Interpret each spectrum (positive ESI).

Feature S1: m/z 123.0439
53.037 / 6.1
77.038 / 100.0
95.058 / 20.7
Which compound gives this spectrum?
Likely formula C7H6O2 ([M+H]+, ion C7H7O2+). It comes off at 570 s.
Peak formulas, by exact mass: 77.038 = C6H5+ (loss of CH2O2)

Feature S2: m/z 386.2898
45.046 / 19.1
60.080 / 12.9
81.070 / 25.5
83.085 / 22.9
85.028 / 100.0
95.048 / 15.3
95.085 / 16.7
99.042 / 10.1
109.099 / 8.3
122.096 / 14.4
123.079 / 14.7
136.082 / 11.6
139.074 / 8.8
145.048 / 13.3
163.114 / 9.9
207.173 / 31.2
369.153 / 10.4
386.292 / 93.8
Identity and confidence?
Level 3: CAR 14:1;O | C21H39NO5 | [M+H]+. The places of the oxygens and of any double bond are not determined. It comes off at 298 s.
Peak formulas, by exact mass: 60.080 = C3H10N+; 81.070 = C6H9+; 83.085 = C6H11+; 85.028 = C4H5O2+; 95.048 = C6H7O+; 95.085 = C7H11+; 122.096 = C8H12N+; 123.079 = C8H11O+; 145.048 = C6H9O4+; 207.173 = C14H23O+; 386.292 = C21H40NO5+ precursor

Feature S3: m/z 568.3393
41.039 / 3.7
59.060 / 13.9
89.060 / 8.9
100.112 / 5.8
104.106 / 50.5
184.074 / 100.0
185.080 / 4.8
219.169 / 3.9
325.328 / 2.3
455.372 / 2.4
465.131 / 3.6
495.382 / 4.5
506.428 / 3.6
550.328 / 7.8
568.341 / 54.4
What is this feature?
[M+H]+ of LPC 22:6, C30H50NO7P (rule-based lipid annotation). It comes off at 253 s.
Peak formulas, by exact mass: 100.112 = C6H14N+; 104.106 = C5H14NO+; 184.074 = C5H15NO4P+; 185.080 = C9H13O4+; 550.328 = C30H49NO6P+ (loss of H2O); 568.341 = C30H51NO7P+ precursor

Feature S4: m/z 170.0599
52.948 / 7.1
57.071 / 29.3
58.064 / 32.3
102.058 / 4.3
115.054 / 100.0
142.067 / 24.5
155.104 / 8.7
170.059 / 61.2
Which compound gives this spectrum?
The ion is C11H8NO+. It comes off at 343 s.
Peak formulas, by exact mass: 115.054 = C9H7+ (loss of C2HNO); 170.059 = C11H8NO+ precursor

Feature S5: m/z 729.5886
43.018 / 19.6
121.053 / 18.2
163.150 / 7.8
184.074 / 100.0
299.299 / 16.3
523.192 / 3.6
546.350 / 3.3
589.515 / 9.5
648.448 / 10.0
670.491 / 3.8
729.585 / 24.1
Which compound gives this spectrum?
Lipid: SM 36:2;O2 (C41H81N2O6P, [M+H]+). Only the total of carbons and double bonds is known. It comes off at 275 s.
Peak formulas, by exact mass: 43.018 = C2H3O+; 184.074 = C5H15NO4P+; 729.585 = C41H82N2O6P+ precursor

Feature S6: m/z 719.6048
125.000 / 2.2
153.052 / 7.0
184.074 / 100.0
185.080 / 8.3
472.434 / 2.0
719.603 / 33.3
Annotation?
Level 3: SM 35:0;O2 | C40H83N2O6P | [M+H]+. Sum composition; the individual chains are not resolved. It comes off at 319 s.
Peak formulas, by exact mass: 184.074 = C5H15NO4P+; 719.603 = C40H84N2O6P+ precursor

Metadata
Sample origin: Homo sapiens
Instrument: 6545 Q-TOF LC/MS
This injection: dose: 2 uL injection
Study: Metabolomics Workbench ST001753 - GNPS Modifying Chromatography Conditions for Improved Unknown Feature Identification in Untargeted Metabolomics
Keywords: GNPS
